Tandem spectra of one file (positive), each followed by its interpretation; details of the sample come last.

{"id": 1, "selected_ion_mz": 513.2119, "precursor_charge": "1+", "peaks": {"120.0805": [14.4, "C8H10N+"], "131.0489": [36.6, "C9H7O+"], "145.0757": [21.2, "C9H9N2+"], "157.0757": 3.2, "233.1073": [6.0, "C16H13N2+"], "261.1017": [35.2, "C17H13N2O+"], "262.1073": 6.3, "263.1171": [8.1, "C17H15N2O+"], "275.1172": [100.0, "C18H15N2O+"], "276.1205": 10.0, "330.1228": [10.7, "C20H16N3O2+"], "477.1909": [10.4, "C29H25N4O3+ loss of 2 H2O"], "495.2016": [53.9, "C29H27N4O4+ loss of H2O"], "496.2047": 9.9}}
Ion C29H29N4O5+, likely [M+H]+ of C29H28N4O5; structure open. Likely class: Carboxylic acids and derivatives. Retention time: 287 s.

{"id": 2, "selected_ion_mz": 275.1271, "precursor_charge": "1+", "peaks": {"93.0697": [28.3, "C7H9+"], "95.0489": [74.9, "C6H7O+"], "121.0645": [33.4, "C8H9O+"], "135.0801": [23.7, "C9H11O+"], "139.0387": [62.2, "C7H7O3+"], "139.0750": [22.2, "C8H11O2+"], "151.0750": [28.7, "C9H11O2+"], "165.0543": [22.0, "C9H9O3+"], "167.0699": [53.0, "C9H11O3+"], "179.0699": [41.7, "C10H11O3+ loss of C6H8O"], "195.0647": [100.0, "C10H11O4+ loss of C6H8"], "233.0803": [46.7, "C13H13O4+ loss of C3H6"], "251.0908": 69.4, "275.1273": [71.2, "C16H19O4+ precursor"]}}
The ion is C16H19O4+. Retention time: 281 s.

{"id": 3, "selected_ion_mz": 327.0854, "precursor_charge": "1+", "peaks": {"74.0955": 1.9, "97.1010": 2.7, "121.1009": 1.8, "154.0495": 3.0, "170.0442": 1.9, "188.0550": 3.8, "281.0801": [47.2, "C17H13O4+ loss of CH2O2"], "282.0836": 5.2, "290.2471": 1.7, "308.1850": 2.3, "308.2567": 2.8, "311.0499": 2.0, "312.0619": [14.7, "C17H12O6+•"], "327.0854": [100.0, "C18H15O6+ precursor"]}}
Ion C18H15O6+, likely [M+H]+ of C18H14O6; structure open. Retention time: 276 s.

{"id": 4, "selected_ion_mz": 292.1889, "precursor_charge": "1+", "peaks": {"97.1010": [4.9, "C7H13+"], "140.0337": 1.8, "154.0494": [52.3, "C7H8NO3+"], "155.0528": 1.8, "162.0544": [2.8, "C9H8NO2+"], "168.0650": [19.8, "C8H10NO3+"], "182.0807": [4.0, "C9H12NO3+"], "196.0964": [14.1, "C10H14NO3+ loss of C7H12"], "222.1118": [8.9, "C12H16NO3+ loss of C5H10"], "233.0802": 6.7, "251.0907": 21.6, "257.0803": 2.9, "260.1275": 2.0, "292.1896": [100.0, "C17H26NO3+ precursor"]}}
Ion C17H26NO3+, likely [M+H]+ of C17H25NO3; structure open. Retention time: 281 s.
Ranked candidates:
Fusaricide, CCC1Oc2ccn(O)c(=O)c2C2C(C)CC(C)CC12C as [M+H]+: 21%
Chromenopyridin A, COn1ccc2c(c1=O)C1C(C)CC(C)CC1(C)C(C)O2 as [M+H]+: 8%
COn1ccc(O)c(C2C(C)CC(C)CC(C)(O)C2C)c1=O as [M+H-H2O]+: 4%
not listed: 67%

{"id": 5, "selected_ion_mz": 529.2057, "precursor_charge": "1+", "peaks": {"120.0805": [16.7, "C8H10N+"], "145.0757": [28.9, "C9H9N2+"], "147.0437": [37.9, "C9H7O2+"], "249.1016": [6.2, "C16H13N2O+"], "275.1174": [8.4, "C18H15N2O+"], "277.0964": [37.8, "C17H13N2O2+"], "278.1021": 6.8, "279.1119": [9.8, "C17H15N2O2+"], "291.1120": [100.0, "C18H15N2O2+"], "292.1151": 11.3, "346.1175": [9.2, "C20H16N3O3+"], "493.1857": [11.5, "C29H25N4O4+ loss of 2 H2O"], "511.1961": [57.2, "C29H27N4O5+ loss of H2O"], "512.1992": 8.7}}
Ion C29H29N4O6+, likely [M+H]+ of C29H28N4O6; structure open. Retention time: 281 s.

{"id": 6, "selected_ion_mz": 550.3018, "precursor_charge": "1+", "peaks": {"72.0807": [74.6, "C4H10N+"], "120.0805": [72.3, "C8H10N+"], "159.0913": [6.8, "C10H11N2+"], "171.1487": [5.8, "C9H19N2O+"], "188.0702": [40.0, "C11H10NO2+"], "205.0968": [58.5, "C11H13N2O2+"], "219.1487": [95.8, "C13H19N2O+"], "220.1519": 6.5, "247.1435": [100.0, "C14H19N2O2+"], "248.1467": 7.9, "304.1647": [54.4, "C16H22N3O3+"], "305.1680": 5.1, "346.2114": [22.0, "C19H28N3O3+"], "550.3018": [6.2, "C30H40N5O5+ precursor"]}}
Ion C30H40N5O5+, likely [M+H]+ of C30H39N5O5; structure open. Likely class: Polypeptides. Retention time: 277 s.
Ranked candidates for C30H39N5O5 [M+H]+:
CC(C)C(NC(=O)C(N)Cc1ccccc1)C(=O)NC(C(=O)NC(Cc1c[nH]c2ccccc12)C(=O)O)C(C)C (in silico): 16%
not listed: 84%

{"id": 7, "selected_ion_mz": 390.2839, "precursor_charge": "1+", "peaks": {"60.0445": [23.1, "C2H6NO+"], "70.0286": [9.9, "C3H4NO+"], "74.0235": [100.0, "C2H4NO2+"], "81.0697": [13.2, "C6H9+"], "95.0853": [13.1, "C7H11+"], "104.0339": [51.4, "C3H6NO3+"], "109.1009": [8.6, "C8H13+"], "121.1008": [7.7, "C9H13+"], "151.0385": [12.5, "C8H7O3+"], "292.2623": [10.0, "C19H34NO+ loss of CH6O5"], "336.2520": [11.8, "C20H34NO3+ loss of 3 H2O"], "354.2626": [82.7, "C20H36NO4+ loss of 2 H2O"], "355.2660": 12.3, "372.2731": [38.4, "C20H38NO5+ loss of H2O"]}}
The ion is C20H40NO6+. Retention time: 283 s.

{"id": 8, "selected_ion_mz": 388.2684, "precursor_charge": "1+", "peaks": {"60.0445": [16.5, "C2H6NO+"], "74.0235": [38.5, "C2H4NO2+"], "81.0698": [14.0, "C6H9+"], "85.1010": [41.7, "C6H13+"], "93.0697": [12.6, "C7H9+"], "95.0853": [14.0, "C7H11+"], "104.0340": [50.0, "C3H6NO3+"], "113.0959": [56.5, "C7H13O+"], "121.1009": [12.8, "C9H13+"], "133.1009": [31.1, "C10H13+"], "279.2312": [19.3, "C18H31O2+"], "324.2525": [15.9, "C19H34NO3+ loss of CH2O2 + H2O"], "370.2576": [100.0, "C20H36NO5+ loss of H2O"], "371.2612": 15.4}}
Ion C20H38NO6+, likely [M+H]+ of C20H37NO6; structure open. Retention time: 288 s.
Ranked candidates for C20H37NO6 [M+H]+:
CCCCCCC(=O)CCCCCCC=CC(O)C(O)C(O)C(N)C(=O)O (in silico): 19%
not listed: 81%

{"id": 9, "selected_ion_mz": 401.1946, "precursor_charge": "1+", "peaks": {"83.0489": [16.9, "C5H7O+"], "127.0750": [26.9, "C7H11O2+"], "139.0386": [65.5, "C7H7O3+"], "165.0905": [34.8, "C10H13O2+"], "167.0700": [21.1, "C9H11O3+"], "204.0650": 67.5, "217.1216": [15.6, "C14H17O2+"], "219.1008": [19.0, "C13H15O3+"], "245.1166": [100.0, "C15H17O3+"], "248.0545": 16.5, "273.1115": [18.8, "C16H17O4+"], "301.1425": [43.8, "C18H21O4+"], "357.1685": [27.6, "C21H25O5+ loss of C2H4O"], "401.1982": [23.9, "C23H29O6+ precursor"]}}
Ion C23H29O6+, likely [M+H]+ of C23H28O6; structure open. Retention time: 281 s.

{"id": 10, "selected_ion_mz": 457.2167, "precursor_charge": "1+", "peaks": {"283.0934": [100.0, "C15H16NaO4+"], "284.0971": 10.2, "298.1167": [24.0, "C16H19NaO4+•"], "299.1242": [25.6, "C16H20NaO4+"], "300.1277": 2.6, "457.2209": [49.1, "C24H34NaO7+ precursor"]}}
Ion C24H34NaO7+, likely [M+Na]+ of C24H34O7; structure open. Retention time: 288 s.

{"id": 11, "selected_ion_mz": 443.1685, "precursor_charge": "1+", "peaks": {"407.1477": [25.0, "C24H23O6+ loss of 2 H2O"], "408.1514": 3.7, "425.1583": [100.0, "C24H25O7+ loss of H2O"], "426.1615": 16.7, "443.1677": [40.5, "C24H27O8+ precursor"]}}
Ion C24H27O8+, likely [M+H]+ of C24H26O8; structure open. Retention time: 278 s.

{"id": 12, "selected_ion_mz": 261.1110, "precursor_charge": "1+", "peaks": {"83.0489": [18.1, "C5H7O+"], "107.0489": [7.2, "C7H7O+"], "121.0645": [7.6, "C8H9O+"], "124.0390": 7.6, "139.0387": [100.0, "C7H7O3+"], "149.0594": [8.4, "C9H9O2+"], "151.0750": [14.8, "C9H11O2+"], "191.0698": [10.0, "C11H11O3+ loss of C4H6O"], "191.1062": [8.2, "C12H15O2+ loss of C3H2O2"], "201.0906": [11.0, "C13H13O2+ loss of C2H4O2"], "217.0855": [7.9, "C13H13O3+ loss of C2H4O"], "219.1010": [88.7, "C13H15O3+ loss of C2H2O"], "229.0854": [8.0, "C14H13O3+ loss of CH4O"], "261.1115": [68.6, "C15H17O4+ precursor"]}}
The ion is C15H17O4+. Likely class: Pyrans. Retention time: 283 s.

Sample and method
Species named by the depositors: Alternaria
Instrument: Q Exactive
Study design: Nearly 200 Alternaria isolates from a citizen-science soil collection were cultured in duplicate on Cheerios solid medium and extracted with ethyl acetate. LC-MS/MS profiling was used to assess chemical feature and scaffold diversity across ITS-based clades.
Extract: ethyl acetate
Time: 3 weeks
Method: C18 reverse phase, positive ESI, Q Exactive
Material: fungal culture extract
Title: Chemical and Genetic Fungal Diversity
Keywords: LCMS, ALTERNARIA
